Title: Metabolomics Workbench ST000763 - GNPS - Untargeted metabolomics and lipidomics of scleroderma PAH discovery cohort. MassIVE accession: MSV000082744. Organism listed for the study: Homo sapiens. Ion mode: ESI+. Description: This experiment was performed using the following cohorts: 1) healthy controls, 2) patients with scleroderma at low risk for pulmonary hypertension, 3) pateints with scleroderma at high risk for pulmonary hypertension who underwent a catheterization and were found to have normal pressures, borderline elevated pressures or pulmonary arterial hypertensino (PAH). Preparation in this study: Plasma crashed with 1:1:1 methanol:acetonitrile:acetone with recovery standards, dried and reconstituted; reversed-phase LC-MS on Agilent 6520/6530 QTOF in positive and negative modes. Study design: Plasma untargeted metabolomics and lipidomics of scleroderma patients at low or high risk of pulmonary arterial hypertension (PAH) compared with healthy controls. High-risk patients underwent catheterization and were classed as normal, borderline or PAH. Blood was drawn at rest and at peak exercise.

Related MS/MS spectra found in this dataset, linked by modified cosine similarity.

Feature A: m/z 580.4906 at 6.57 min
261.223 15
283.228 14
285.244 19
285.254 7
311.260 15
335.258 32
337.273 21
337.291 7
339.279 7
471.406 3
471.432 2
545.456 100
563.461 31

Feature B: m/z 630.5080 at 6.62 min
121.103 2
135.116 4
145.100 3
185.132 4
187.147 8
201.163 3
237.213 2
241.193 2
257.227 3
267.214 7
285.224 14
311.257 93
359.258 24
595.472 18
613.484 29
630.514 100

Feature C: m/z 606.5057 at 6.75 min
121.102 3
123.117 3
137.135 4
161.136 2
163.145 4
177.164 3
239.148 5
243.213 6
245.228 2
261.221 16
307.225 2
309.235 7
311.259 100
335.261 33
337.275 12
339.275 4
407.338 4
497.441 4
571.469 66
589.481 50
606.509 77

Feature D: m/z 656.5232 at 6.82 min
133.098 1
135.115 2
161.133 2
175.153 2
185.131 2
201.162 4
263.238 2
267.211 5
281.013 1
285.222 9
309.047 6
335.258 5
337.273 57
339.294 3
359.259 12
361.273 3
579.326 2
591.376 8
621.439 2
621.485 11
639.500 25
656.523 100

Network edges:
D vs B: delta m/z 26.015, +C2H2
B vs C: delta m/z 24.002, +C2
C vs A: delta m/z 26.015, +C2H2

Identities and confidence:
D: Likely formula C41H66O5 ([M+NH4]+, ion C41H70NO5+). Class: Glycerolipids.
B: [M+NH4]+ of DG 16:1_20:5, C39H64O5 (rule-based lipid annotation).
C: diacylglycerol; DG 16:1_18:3; C37H64O5; [M+NH4]+.
A: DG 32:3, C35H62O5, [M+NH4]+; diacylglycerol by its class-specific fragments.
